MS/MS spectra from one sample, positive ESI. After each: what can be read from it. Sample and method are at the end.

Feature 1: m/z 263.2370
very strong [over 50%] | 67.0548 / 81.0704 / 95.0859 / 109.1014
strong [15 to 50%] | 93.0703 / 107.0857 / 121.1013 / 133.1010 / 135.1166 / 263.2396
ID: Neutral formula C18H30O ([M+H]+); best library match 2,4,6-Tri-tert-butylphenol, SMILES c1(O)c(C(C)(C)C)cc(C(C)(C)C)cc1C(C)(C)C. Belongs to Benzene and substituted derivatives. RT 5.9 min.
Assigned peaks: 263.2396: precursor | 135.1166: C10H15+ | 133.1010: C10H13+ | 109.1014: C8H13+ | 107.0857: C8H11+ | 95.0859: C7H11+ | 93.0703: C7H9+ | 81.0704: C6H9+ | 67.0548: C5H7+

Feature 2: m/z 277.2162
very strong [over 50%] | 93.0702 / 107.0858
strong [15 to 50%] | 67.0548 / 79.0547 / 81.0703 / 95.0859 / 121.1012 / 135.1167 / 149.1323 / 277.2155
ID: [M+H]+ of FA 18:4, C18H28O2; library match, given at the level the spectrum supports. Class: fatty acid. RT 5.9 min.
Assigned peaks: 277.2155: precursor | 149.1323: C11H17+ | 135.1167: C10H15+ | 107.0858: C8H11+ | 95.0859: C7H11+ | 93.0702: C7H9+ | 81.0703: C6H9+ | 79.0547: C6H7+ | 67.0548: C5H7+

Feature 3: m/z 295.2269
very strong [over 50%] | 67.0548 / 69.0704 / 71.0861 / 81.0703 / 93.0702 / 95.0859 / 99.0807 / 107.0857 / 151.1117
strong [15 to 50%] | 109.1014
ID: Lipid FA 18:3;O (C18H30O3, [M+H]+), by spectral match. Compound class: fatty acid. RT 5.9 min.
Assigned peaks: 151.1117: C10H15O+ | 109.1014: C8H13+ | 107.0857: C8H11+ | 99.0807: C6H11O+ | 95.0859: C7H11+ | 93.0702: C7H9+ | 81.0703: C6H9+ | 71.0861: C5H11+ | 69.0704: C5H9+ | 67.0548: C5H7+

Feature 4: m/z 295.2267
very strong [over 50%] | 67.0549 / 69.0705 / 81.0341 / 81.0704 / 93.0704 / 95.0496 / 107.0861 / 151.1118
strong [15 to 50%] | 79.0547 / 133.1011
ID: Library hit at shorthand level: FA 18:3;O | C18H30O3 | [M+H]+. The places of the oxygens and of any double bond are not determined. Belongs to fatty acid. RT 6.0 min.
Assigned peaks: 151.1118: C10H15O+ | 133.1011: C10H13+ | 107.0861: C8H11+ | 95.0496: C6H7O+ | 93.0704: C7H9+ | 81.0704: C6H9+ | 81.0341: C5H5O+ | 79.0547: C6H7+ | 69.0705: C5H9+ | 67.0549: C5H7+

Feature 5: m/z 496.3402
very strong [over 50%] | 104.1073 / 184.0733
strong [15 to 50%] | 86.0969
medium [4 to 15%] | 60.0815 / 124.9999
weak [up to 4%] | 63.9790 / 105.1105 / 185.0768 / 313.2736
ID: [M+H]+ of LPC 16:0, C24H50NO7P (rule-based lipid annotation). RT 6.0 min.
Assigned peaks: 184.0733: C5H15NO4P+ | 124.9999: C2H6O4P+ | 104.1073: C5H14NO+ | 86.0969: C5H12N+ | 60.0815: C3H10N+

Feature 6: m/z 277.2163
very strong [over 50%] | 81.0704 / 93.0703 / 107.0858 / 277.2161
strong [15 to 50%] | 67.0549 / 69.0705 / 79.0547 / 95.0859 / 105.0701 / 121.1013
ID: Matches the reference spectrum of FA 18:4: C18H28O2, ion [M+H]+. Class: fatty acid. RT 6.0 min.
Assigned peaks: 277.2161: precursor | 107.0858: C8H11+ | 105.0701: C8H9+ | 95.0859: C7H11+ | 93.0703: C7H9+ | 81.0704: C6H9+ | 79.0547: C6H7+ | 69.0705: C5H9+ | 67.0549: C5H7+

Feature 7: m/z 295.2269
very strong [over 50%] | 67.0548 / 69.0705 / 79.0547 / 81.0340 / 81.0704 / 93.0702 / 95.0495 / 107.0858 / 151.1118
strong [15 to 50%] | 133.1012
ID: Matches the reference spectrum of FA 18:3;O: C18H30O3, ion [M+H]+. Belongs to fatty acid. RT 6.0 min.
Assigned peaks: 151.1118: C10H15O+ | 133.1012: C10H13+ | 107.0858: C8H11+ | 95.0495: C6H7O+ | 93.0702: C7H9+ | 81.0704: C6H9+ | 81.0340: C5H5O+ | 79.0547: C6H7+ | 69.0705: C5H9+ | 67.0548: C5H7+

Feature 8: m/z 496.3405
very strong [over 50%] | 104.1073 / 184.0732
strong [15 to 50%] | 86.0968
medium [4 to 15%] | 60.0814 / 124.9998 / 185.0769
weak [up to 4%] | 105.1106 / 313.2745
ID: lysophosphatidylcholine; LPC 16:0; C24H50NO7P; [M+H]+. The spectrum gives chain length, not branching or attachment site. RT 6.1 min.
Assigned peaks: 184.0732: C5H15NO4P+ | 124.9998: C2H6O4P+ | 104.1073: C5H14NO+ | 86.0968: C5H12N+ | 60.0814: C3H10N+

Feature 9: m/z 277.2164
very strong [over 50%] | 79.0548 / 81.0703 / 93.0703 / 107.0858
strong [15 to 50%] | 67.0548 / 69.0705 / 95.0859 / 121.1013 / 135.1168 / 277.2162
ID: [M+H]+ of FA 18:4, C18H28O2; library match, given at the level the spectrum supports. Compound class: fatty acid. RT 6.1 min.
Assigned peaks: 277.2162: precursor | 135.1168: C10H15+ | 107.0858: C8H11+ | 95.0859: C7H11+ | 93.0703: C7H9+ | 81.0703: C6H9+ | 79.0548: C6H7+ | 69.0705: C5H9+ | 67.0548: C5H7+

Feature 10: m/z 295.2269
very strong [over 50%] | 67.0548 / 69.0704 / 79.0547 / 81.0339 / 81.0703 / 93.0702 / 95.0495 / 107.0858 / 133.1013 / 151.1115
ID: C18H30O3, seen as [M+H]+: FA 18:3;O. Belongs to fatty acid. RT 6.1 min.
Assigned peaks: 151.1115: C10H15O+ | 133.1013: C10H13+ | 107.0858: C8H11+ | 95.0495: C6H7O+ | 93.0702: C7H9+ | 81.0703: C6H9+ | 81.0339: C5H5O+ | 79.0547: C6H7+ | 69.0704: C5H9+ | 67.0548: C5H7+

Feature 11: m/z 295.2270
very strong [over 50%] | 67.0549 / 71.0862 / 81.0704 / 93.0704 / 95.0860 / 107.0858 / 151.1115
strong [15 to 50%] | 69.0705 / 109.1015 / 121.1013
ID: [M+H]+ of FA 18:3;O, C18H30O3; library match, given at the level the spectrum supports. Class: fatty acid. RT 6.2 min.
Assigned peaks: 151.1115: C10H15O+ | 109.1015: C8H13+ | 107.0858: C8H11+ | 95.0860: C7H11+ | 93.0704: C7H9+ | 81.0704: C6H9+ | 71.0862: C5H11+ | 69.0705: C5H9+ | 67.0549: C5H7+

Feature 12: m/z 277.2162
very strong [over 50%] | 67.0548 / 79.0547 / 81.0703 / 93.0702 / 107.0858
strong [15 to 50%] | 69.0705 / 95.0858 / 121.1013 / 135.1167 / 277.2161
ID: C18H28O2, seen as [M+H]+: FA 18:4. Class: fatty acid. RT 6.2 min.
Assigned peaks: 277.2161: precursor | 135.1167: C10H15+ | 107.0858: C8H11+ | 95.0858: C7H11+ | 93.0702: C7H9+ | 81.0703: C6H9+ | 79.0547: C6H7+ | 69.0705: C5H9+ | 67.0548: C5H7+

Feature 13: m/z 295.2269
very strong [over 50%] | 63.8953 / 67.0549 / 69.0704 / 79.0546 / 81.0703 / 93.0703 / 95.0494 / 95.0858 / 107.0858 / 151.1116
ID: C18H30O3, seen as [M+H]+: FA 18:3;O. (fatty acid). RT 6.2 min.
Assigned peaks: 151.1116: C10H15O+ | 107.0858: C8H11+ | 95.0858: C7H11+ | 95.0494: C6H7O+ | 93.0703: C7H9+ | 81.0703: C6H9+ | 79.0546: C6H7+ | 69.0704: C5H9+ | 67.0549: C5H7+

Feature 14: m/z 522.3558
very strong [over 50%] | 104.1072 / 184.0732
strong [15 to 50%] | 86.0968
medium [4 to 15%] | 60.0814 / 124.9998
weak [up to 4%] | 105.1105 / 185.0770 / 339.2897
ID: Level 3: LPC 18:1 | C26H52NO7P | [M+H]+. RT 6.2 min.
Assigned peaks: 184.0732: C5H15NO4P+ | 124.9998: C2H6O4P+ | 104.1072: C5H14NO+ | 86.0968: C5H12N+ | 60.0814: C3H10N+

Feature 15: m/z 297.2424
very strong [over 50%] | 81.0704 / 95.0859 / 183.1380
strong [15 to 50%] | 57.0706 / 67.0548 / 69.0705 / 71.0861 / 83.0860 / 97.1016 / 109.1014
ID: Formula only (level 4): C18H32O3, [M+H]+. RT 6.3 min.
Assigned peaks: 183.1380: C11H19O2+ | 109.1014: C8H13+ | 97.1016: C7H13+ | 95.0859: C7H11+ | 83.0860: C6H11+ | 81.0704: C6H9+ | 71.0861: C5H11+ | 69.0705: C5H9+ | 67.0548: C5H7+ | 57.0706: C4H9+

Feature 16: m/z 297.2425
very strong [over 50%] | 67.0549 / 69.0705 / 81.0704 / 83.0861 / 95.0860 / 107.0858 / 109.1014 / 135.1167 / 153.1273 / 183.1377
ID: [M+H]+ of FA 18:2;O, C18H32O3; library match, given at the level the spectrum supports. Compound class: fatty acid. RT 6.3 min.
Assigned peaks: 153.1273: C10H17O+ | 135.1167: C10H15+ | 109.1014: C8H13+ | 107.0858: C8H11+ | 95.0860: C7H11+ | 83.0861: C6H11+ | 81.0704: C6H9+ | 69.0705: C5H9+ | 67.0549: C5H7+

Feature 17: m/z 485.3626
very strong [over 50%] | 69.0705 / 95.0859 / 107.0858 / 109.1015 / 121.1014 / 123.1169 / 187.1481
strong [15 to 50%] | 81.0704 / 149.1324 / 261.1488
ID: Level 3: C31H48O4 | [M+H]+ | COC(=O)C1(C)CCC2(C)CCC3(C)C(=C2C1)CC(=O)C1C2(C)CCC(O)C(C)(C)C2CCC13C or isomer Alternative with the same formula: Methyl glycyrrhetinate (COC(=O)C1(C)CCC2(C)CCC3(C)C(=CC(=O)C4C5(C)CCC(O)C(C)(C)C5CCC43C)C2C1). RT 6.4 min.
Assigned peaks: 187.1481: C14H19+ | 149.1324: C11H17+ | 123.1169: C9H15+ | 109.1015: C8H13+ | 107.0858: C8H11+ | 95.0859: C7H11+ | 81.0704: C6H9+ | 69.0705: C5H9+

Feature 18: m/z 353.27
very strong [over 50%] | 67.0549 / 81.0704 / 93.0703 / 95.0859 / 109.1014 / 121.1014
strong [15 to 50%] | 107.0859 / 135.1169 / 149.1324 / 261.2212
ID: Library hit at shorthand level: MG 18:3 | C21H36O4 | [M+H]+. Compound class: monoacylglycerol. RT 6.5 min.
Assigned peaks: 261.2212: C18H29O+ | 149.1324: C11H17+ | 135.1169: C10H15+ | 109.1014: C8H13+ | 107.0859: C8H11+ | 95.0859: C7H11+ | 93.0703: C7H9+ | 81.0704: C6H9+ | 67.0549: C5H7+

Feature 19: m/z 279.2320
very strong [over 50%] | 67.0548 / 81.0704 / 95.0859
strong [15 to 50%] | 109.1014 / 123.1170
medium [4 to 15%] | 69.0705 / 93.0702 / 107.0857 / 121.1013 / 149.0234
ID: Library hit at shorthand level: FA 18:2;O | C18H32O3 | [M+H-H2O]+. Belongs to fatty acid. RT 6.6 min.
Assigned peaks: 123.1170: C9H15+ | 109.1014: C8H13+ | 107.0857: C8H11+ | 95.0859: C7H11+ | 93.0702: C7H9+ | 81.0704: C6H9+ | 69.0705: C5H9+ | 67.0548: C5H7+

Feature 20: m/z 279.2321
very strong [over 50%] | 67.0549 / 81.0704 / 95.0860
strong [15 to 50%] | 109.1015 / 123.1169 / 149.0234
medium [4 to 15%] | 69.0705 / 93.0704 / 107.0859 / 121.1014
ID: C18H32O3, seen as [M+H-H2O]+: FA 18:2;O. (fatty acid). RT 6.6 min.
Assigned peaks: 123.1169: C9H15+ | 109.1015: C8H13+ | 107.0859: C8H11+ | 95.0860: C7H11+ | 93.0704: C7H9+ | 81.0704: C6H9+ | 69.0705: C5H9+ | 67.0549: C5H7+

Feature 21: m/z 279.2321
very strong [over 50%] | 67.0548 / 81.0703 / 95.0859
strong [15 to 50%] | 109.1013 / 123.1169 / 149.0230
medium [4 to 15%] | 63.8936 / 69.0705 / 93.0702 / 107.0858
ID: FA 18:2;O, C18H32O3, [M+H-H2O]+ (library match). Compound class: fatty acid. RT 6.7 min.
Assigned peaks: 123.1169: C9H15+ | 109.1013: C8H13+ | 107.0858: C8H11+ | 95.0859: C7H11+ | 93.0702: C7H9+ | 81.0703: C6H9+ | 69.0705: C5H9+ | 67.0548: C5H7+

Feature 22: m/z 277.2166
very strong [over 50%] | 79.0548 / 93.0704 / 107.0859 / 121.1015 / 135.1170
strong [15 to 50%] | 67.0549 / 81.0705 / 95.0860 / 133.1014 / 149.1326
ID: [M+H-H2O]+ of FA 18:3;O, C18H30O3; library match, given at the level the spectrum supports. (fatty acid). RT 6.8 min.
Assigned peaks: 149.1326: C11H17+ | 135.1170: C10H15+ | 133.1014: C10H13+ | 107.0859: C8H11+ | 95.0860: C7H11+ | 93.0704: C7H9+ | 81.0705: C6H9+ | 79.0548: C6H7+ | 67.0549: C5H7+

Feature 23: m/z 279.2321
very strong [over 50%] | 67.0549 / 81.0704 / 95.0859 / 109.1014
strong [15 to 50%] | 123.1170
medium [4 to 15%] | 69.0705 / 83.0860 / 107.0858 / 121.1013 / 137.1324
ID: [M+H-H2O]+ of FA 18:2;O, C18H32O3; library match, given at the level the spectrum supports. Belongs to fatty acid. RT 6.9 min.
Assigned peaks: 137.1324: C10H17+ | 123.1170: C9H15+ | 109.1014: C8H13+ | 107.0858: C8H11+ | 95.0859: C7H11+ | 83.0860: C6H11+ | 81.0704: C6H9+ | 69.0705: C5H9+ | 67.0549: C5H7+

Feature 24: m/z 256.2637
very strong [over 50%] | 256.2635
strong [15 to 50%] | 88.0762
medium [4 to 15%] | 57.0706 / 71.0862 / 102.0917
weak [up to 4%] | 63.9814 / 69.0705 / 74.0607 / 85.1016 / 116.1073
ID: Putatively Palmitamide (C16H33NO, [M+H]+): C(CCCCCCCCC)CCCCCC(N)=O Branching and double-bond position are not determined by this spectrum. Class: Lipids and lipid-like molecules / Fatty Acyls. RT 7.2 min.
Assigned peaks: 256.2635: precursor | 116.1073: C6H14NO+ | 102.0917: C5H12NO+ | 88.0762: C4H10NO+ | 85.1016: C6H13+ | 74.0607: C3H8NO+ | 71.0862: C5H11+ | 69.0705: C5H9+ | 57.0706: C4H9+

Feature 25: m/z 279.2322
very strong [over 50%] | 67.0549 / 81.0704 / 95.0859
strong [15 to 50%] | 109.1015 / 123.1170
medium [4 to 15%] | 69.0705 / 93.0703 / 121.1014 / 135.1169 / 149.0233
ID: [M+H-H2O]+ of FA 18:2;O, C18H32O3; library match, given at the level the spectrum supports. (fatty acid). RT 7.2 min.
Assigned peaks: 135.1169: C10H15+ | 123.1170: C9H15+ | 109.1015: C8H13+ | 95.0859: C7H11+ | 93.0703: C7H9+ | 81.0704: C6H9+ | 69.0705: C5H9+ | 67.0549: C5H7+

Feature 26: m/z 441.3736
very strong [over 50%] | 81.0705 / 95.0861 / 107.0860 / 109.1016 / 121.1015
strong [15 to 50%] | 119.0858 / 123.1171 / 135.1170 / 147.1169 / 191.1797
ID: [M+H-2H2O]+ of Protopanaxatriol (C30H52O4); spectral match. CC(C)=CCCC(C)(O)C1CCC2(C)C1C(O)CC1C3(C)CCC(O)C(C)(C)C3C(O)CC12C. Compound class: Lipids and lipid-like molecules > Prenol lipids. RT 7.5 min.
Assigned peaks: 147.1169: C11H15+ | 135.1170: C10H15+ | 123.1171: C9H15+ | 119.0858: C9H11+ | 109.1016: C8H13+ | 107.0860: C8H11+ | 95.0861: C7H11+ | 81.0705: C6H9+

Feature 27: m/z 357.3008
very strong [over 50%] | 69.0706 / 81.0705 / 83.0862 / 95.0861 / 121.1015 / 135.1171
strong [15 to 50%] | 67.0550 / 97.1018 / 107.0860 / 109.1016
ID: Lipid MG 18:1 (C21H40O4, [M+H]+), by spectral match. (monoacylglycerol). RT 7.5 min.
Assigned peaks: 135.1171: C10H15+ | 109.1016: C8H13+ | 107.0860: C8H11+ | 97.1018: C7H13+ | 95.0861: C7H11+ | 83.0862: C6H11+ | 81.0705: C6H9+ | 69.0706: C5H9+ | 67.0550: C5H7+

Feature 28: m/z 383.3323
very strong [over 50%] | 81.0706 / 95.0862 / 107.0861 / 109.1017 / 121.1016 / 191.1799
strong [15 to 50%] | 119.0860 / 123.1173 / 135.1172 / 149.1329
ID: Level 2: 24-oxocholesterol (LMST01010133) | C27H44O2 | [M+H-H2O]+ | CC(C)C(=O)CCC(C)C1CCC2C3CC=C4CC(O)CCC4(C)C3CCC12C. Compound class: Lipids and lipid-like molecules > Steroids and steroid derivatives. RT 7.6 min.
Assigned peaks: 149.1329: C11H17+ | 135.1172: C10H15+ | 123.1173: C9H15+ | 119.0860: C9H11+ | 109.1017: C8H13+ | 107.0861: C8H11+ | 95.0862: C7H11+ | 81.0706: C6H9+

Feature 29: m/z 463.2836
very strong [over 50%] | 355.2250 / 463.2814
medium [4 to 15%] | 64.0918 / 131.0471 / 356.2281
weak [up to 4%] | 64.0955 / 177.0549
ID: Unassigned. RT 7.7 min.

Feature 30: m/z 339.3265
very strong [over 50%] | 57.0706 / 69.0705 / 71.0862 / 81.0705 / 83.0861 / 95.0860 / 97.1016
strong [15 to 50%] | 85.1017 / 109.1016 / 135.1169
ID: Lipid FA 22:1 (C22H42O2, [M+H]+), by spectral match. Class: fatty acid. RT 7.7 min.
Assigned peaks: 135.1169: C10H15+ | 109.1016: C8H13+ | 97.1016: C7H13+ | 95.0860: C7H11+ | 85.1017: C6H13+ | 83.0861: C6H11+ | 81.0705: C6H9+ | 71.0862: C5H11+ | 69.0705: C5H9+ | 57.0706: C4H9+

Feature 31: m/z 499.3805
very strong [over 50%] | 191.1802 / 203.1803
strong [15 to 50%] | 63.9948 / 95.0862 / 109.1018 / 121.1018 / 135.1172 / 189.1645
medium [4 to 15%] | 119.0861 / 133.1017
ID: Level 3: C32H50O4 | [M+H]+ | Ursolic acid 3-acetate or isomer | CC(=O)OC1CCC2(C)C(CCC3(C)C2CC=C2C4C(C)C(C)CCC4(C(=O)O)CCC23C)C1(C)C Could also be Oleanolic acid 3-acetate (CC(=O)OC1CCC2(C)C(CCC3(C)C2CC=C2C4CC(C)(C)CCC4(C(=O)O)CCC23C)C1(C)C). Belongs to Lipids and lipid-like molecules / Prenol lipids. RT 7.9 min.
Assigned peaks: 203.1803: C15H23+ | 191.1802: C14H23+ | 189.1645: C14H21+ | 135.1172: C10H15+ | 133.1017: C10H13+ | 119.0861: C9H11+ | 109.1018: C8H13+ | 95.0862: C7H11+

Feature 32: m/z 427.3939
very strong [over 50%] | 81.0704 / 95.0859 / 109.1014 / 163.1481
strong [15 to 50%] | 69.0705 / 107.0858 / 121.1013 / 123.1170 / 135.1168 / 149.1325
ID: Tentative: lanosterol (C30H50O, [M+H]+), CC(C)=CCCC(C)C1CCC2(C)C3=C(CCC12C)C1(C)CCC(O)C(C)(C)C1CC3, or a close isomer. (Prenol lipids). RT 8.0 min.
Assigned peaks: 149.1325: C11H17+ | 135.1168: C10H15+ | 123.1170: C9H15+ | 109.1014: C8H13+ | 107.0858: C8H11+ | 95.0859: C7H11+ | 81.0704: C6H9+ | 69.0705: C5H9+

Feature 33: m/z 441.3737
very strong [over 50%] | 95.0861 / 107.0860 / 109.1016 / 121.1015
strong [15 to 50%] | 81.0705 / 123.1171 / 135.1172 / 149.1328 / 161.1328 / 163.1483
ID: C30H48O2, seen as [M+H]+. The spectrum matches 22-Hydoxy-2-hopen-1-one, CC(C)(O)C1CCC2(C)C1CCC1(C)C2CCC2C3(C)C(=O)C=CC(C)(C)C3CCC21C (MSI level 2). Could also be 11-oxo-alpha-amyrin (CC1CCC2(C)CCC3(C)C(=CC(=O)C4C5(C)CCC(O)C(C)(C)C5CCC43C)C2C1C). RT 8.2 min.
Assigned peaks: 163.1483: C12H19+ | 161.1328: C12H17+ | 149.1328: C11H17+ | 135.1172: C10H15+ | 123.1171: C9H15+ | 109.1016: C8H13+ | 107.0860: C8H11+ | 95.0861: C7H11+ | 81.0705: C6H9+

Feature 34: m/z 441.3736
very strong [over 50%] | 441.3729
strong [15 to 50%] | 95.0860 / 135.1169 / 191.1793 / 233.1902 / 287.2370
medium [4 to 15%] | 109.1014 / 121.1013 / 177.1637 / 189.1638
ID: 11-oxo-alpha-amyrin, C30H48O2, [M+H]+, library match (level 2). SMILES CC1CCC2(C)CCC3(C)C(=CC(=O)C4C5(C)CCC(O)C(C)(C)C5CCC43C)C2C1C. Belongs to Lipids and lipid-like molecules / Prenol lipids. RT 8.2 min.
Assigned peaks: 441.3729: precursor | 287.2370: C20H31O+ | 233.1902: C16H25O+ | 191.1793: C14H23+ | 189.1638: C14H21+ | 177.1637: C13H21+ | 135.1169: C10H15+ | 109.1014: C8H13+ | 95.0860: C7H11+

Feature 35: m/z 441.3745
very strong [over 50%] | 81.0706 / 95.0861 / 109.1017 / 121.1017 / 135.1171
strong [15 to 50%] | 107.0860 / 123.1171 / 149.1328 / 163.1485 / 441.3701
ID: 22-Hydoxy-2-hopen-1-one, C30H48O2, [M+H]+, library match (level 2). SMILES CC(C)(O)C1CCC2(C)C1CCC1(C)C2CCC2C3(C)C(=O)C=CC(C)(C)C3CCC21C Could also be Soyaspongenol C (CC1(C)C=CC2(C)CCC3(C)C(=CCC4C5(C)CCC(O)C(C)(CO)C5CCC43C)C2C1). RT 8.4 min.
Assigned peaks: 441.3701: precursor | 163.1485: C12H19+ | 149.1328: C11H17+ | 135.1171: C10H15+ | 123.1171: C9H15+ | 109.1017: C8H13+ | 107.0860: C8H11+ | 95.0861: C7H11+ | 81.0706: C6H9+

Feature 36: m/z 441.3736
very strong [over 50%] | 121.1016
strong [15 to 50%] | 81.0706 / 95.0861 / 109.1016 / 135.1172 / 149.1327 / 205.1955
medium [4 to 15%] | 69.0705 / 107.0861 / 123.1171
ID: Tentative: 22-Hydoxy-2-hopen-1-one (C30H48O2, [M+H]+), CC(C)(O)C1CCC2(C)C1CCC1(C)C2CCC2C3(C)C(=O)C=CC(C)(C)C3CCC21C, or a close isomer. RT 8.6 min.
Assigned peaks: 149.1327: C11H17+ | 135.1172: C10H15+ | 123.1171: C9H15+ | 109.1016: C8H13+ | 107.0861: C8H11+ | 95.0861: C7H11+ | 81.0706: C6H9+ | 69.0705: C5H9+

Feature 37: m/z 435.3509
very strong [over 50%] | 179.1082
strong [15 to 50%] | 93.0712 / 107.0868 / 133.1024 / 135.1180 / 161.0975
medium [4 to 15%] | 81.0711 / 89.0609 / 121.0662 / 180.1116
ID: Unknown. RT 8.7 min.

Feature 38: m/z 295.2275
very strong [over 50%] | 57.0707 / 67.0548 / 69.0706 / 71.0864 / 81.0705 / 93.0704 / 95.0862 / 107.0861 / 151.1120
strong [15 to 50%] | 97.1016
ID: Lipid FA 18:3;O (C18H30O3, [M+H]+), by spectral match. Class: fatty acid. RT 8.8 min.
Assigned peaks: 151.1120: C10H15O+ | 107.0861: C8H11+ | 97.1016: C7H13+ | 95.0862: C7H11+ | 93.0704: C7H9+ | 81.0705: C6H9+ | 71.0864: C5H11+ | 69.0706: C5H9+ | 67.0548: C5H7+ | 57.0707: C4H9+

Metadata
Source: Euphorbiaceae
Instrument: Q-Exactive Plus
Preparation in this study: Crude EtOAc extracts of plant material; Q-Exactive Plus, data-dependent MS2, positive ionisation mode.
Material: plant crude extract
Setting: New Caledonia
Extract: ethyl acetate
Method: Q-Exactive Plus, ddMS2, positive mode
Title: New Caledonian Euphorbiaceae part1
